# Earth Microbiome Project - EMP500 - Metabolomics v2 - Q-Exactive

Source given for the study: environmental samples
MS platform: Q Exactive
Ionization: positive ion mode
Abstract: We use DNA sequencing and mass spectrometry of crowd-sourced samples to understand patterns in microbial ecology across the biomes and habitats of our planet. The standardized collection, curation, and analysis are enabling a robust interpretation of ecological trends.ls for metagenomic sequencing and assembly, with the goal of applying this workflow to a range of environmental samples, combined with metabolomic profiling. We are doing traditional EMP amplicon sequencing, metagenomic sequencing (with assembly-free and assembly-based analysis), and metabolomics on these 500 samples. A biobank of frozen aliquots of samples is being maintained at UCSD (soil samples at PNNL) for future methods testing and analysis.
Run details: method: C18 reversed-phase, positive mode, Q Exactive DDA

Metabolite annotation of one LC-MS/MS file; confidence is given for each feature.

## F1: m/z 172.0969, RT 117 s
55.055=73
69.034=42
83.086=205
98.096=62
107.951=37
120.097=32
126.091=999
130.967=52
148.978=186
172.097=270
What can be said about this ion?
Ion C8H14NO3+, likely [M+H]+ of C8H13NO3; structure open. Estimated probability 0.97.
Fragment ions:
  172.097: C8H14NO3+ precursor
  126.091: C7H12NO+ loss of CH2O2
  98.096: C6H12N+ loss of C2H2O3
  83.086: C6H11+ loss of C2H3NO3
  69.034: C4H5O+
  55.055: C4H7+

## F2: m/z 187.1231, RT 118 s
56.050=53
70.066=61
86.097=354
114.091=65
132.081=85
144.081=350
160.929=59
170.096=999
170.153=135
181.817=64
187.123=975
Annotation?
Composition C12H15N2+; not identified further. Estimated probability 1.00.
Fragment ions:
  187.123: C12H15N2+ precursor
  170.096: C12H12N+ loss of NH3
  144.081: C10H10N+ loss of C2H5N
  132.081: C9H10N+ loss of C3H5N
  70.066: C4H8N+
  56.050: C3H6N+

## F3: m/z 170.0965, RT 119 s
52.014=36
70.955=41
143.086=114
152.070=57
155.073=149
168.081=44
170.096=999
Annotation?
Composition C12H12N+; not identified further. Estimated probability 0.97.
Fragment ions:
  170.096: C12H12N+ precursor
  155.073: C11H9N+•
  143.086: C11H11+ loss of HCN

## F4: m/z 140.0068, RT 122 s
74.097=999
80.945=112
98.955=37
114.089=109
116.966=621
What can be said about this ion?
No confident match or formula.

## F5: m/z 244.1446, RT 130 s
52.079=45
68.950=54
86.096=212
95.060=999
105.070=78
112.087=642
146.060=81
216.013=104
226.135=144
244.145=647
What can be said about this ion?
Ion C14H18N3O+, likely [M+H]+ of C14H17N3O; structure open. Class: Fatty Acyls. Estimated probability 0.98.
Fragment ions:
  244.145: C14H18N3O+ precursor
  146.060: C9H8NO+ loss of C5H10N2
  112.087: C5H10N3+
  105.070: C8H9+
  95.060: C5H7N2+
  86.096: C5H12N+

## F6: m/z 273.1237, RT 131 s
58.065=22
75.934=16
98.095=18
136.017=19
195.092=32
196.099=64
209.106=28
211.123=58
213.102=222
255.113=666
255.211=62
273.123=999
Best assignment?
Ion C15H17N2O3+, likely [M+H]+ of C15H16N2O3; structure open. Estimated probability 0.93.
Fragment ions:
  273.123: C15H17N2O3+ precursor
  255.113: C15H15N2O2+ loss of H2O
  213.102: C13H13N2O+ loss of C2H4O2
  211.123: C14H15N2+ loss of CH2O3
  195.092: C13H11N2+ loss of C2H6O3

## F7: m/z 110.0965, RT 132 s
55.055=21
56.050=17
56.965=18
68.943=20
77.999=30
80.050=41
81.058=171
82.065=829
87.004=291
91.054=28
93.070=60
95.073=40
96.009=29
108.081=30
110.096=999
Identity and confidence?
Ion C7H12N+, likely [M+H]+ of C7H11N; structure open. Estimated probability 0.98.
Fragment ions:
  110.096: C7H12N+ precursor
  93.070: C7H9+ loss of NH3
  82.065: C5H8N+ loss of C2H4
  80.050: C5H6N+ loss of C2H6

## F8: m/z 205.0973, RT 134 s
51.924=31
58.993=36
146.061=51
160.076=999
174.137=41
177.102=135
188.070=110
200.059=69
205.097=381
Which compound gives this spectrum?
Ion C11H13N2O2+, likely [M+H]+ of C11H12N2O2; structure open. Class: Indoles and derivatives. Estimated probability 0.91.
Fragment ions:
  205.097: C11H13N2O2+ precursor
  188.070: C11H10NO2+ loss of NH3
  177.102: C10H13N2O+ loss of CO
  160.076: C10H10NO+ loss of CH3NO
  146.061: C9H8NO+ loss of C2H5NO

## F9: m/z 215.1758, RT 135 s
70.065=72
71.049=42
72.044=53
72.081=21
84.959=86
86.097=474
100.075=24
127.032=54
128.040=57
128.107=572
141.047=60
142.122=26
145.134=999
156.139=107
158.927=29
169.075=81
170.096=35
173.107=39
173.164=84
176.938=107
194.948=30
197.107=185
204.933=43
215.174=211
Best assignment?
Ion C11H23N2O2+, likely [M+H]+ of C11H22N2O2; structure open. Class: Carboxylic acids and derivatives. Estimated probability 0.96.
Possible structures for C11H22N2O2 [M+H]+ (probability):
  20% CCCC(=O)NCCCCCNC(C)=O (in silico)
  80% something else
Fragment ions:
  215.174: C11H23N2O2+ precursor
  173.164: C9H21N2O+ loss of C2H2O
  156.139: C9H18NO+ loss of C2H5NO
  145.134: C7H17N2O+ loss of C4H6O
  128.107: C7H14NO+ loss of C4H9NO
  86.097: C5H12N+
  72.044: C3H6NO+
  71.049: C4H7O+
  70.065: C4H8N+

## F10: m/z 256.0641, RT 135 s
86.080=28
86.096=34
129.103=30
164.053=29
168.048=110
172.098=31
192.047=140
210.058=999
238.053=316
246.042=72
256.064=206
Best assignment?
Ion C11H14NO4S+, likely [M+H]+ of C11H13NO4S; structure open. Estimated probability 0.84.
Fragment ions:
  256.064: C11H14NO4S+ precursor
  238.053: C11H12NO3S+ loss of H2O
  210.058: C10H12NO2S+ loss of CH2O2
  192.047: C10H10NOS+ loss of CH2O2 + H2O
  168.048: C8H10NOS+ loss of C3H4O3

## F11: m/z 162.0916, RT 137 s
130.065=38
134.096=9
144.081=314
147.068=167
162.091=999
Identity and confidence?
Ion C10H12NO+, likely [M+H]+ of C10H11NO; structure open. Estimated probability 0.82.
Fragment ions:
  162.091: C10H12NO+ precursor
  147.068: C9H9NO+•
  144.081: C10H10N+ loss of H2O
  130.065: C9H8N+ loss of CH4O

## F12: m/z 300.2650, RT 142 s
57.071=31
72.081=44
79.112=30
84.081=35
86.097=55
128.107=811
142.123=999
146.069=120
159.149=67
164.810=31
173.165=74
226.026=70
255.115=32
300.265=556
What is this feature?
Composition C16H34N3O2+; not identified further. Estimated probability 0.92.
Fragment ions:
  300.265: C16H34N3O2+ precursor
  173.165: C9H21N2O+
  159.149: C8H19N2O+
  142.123: C8H16NO+
  128.107: C7H14NO+
  86.097: C5H12N+
  72.081: C4H10N+
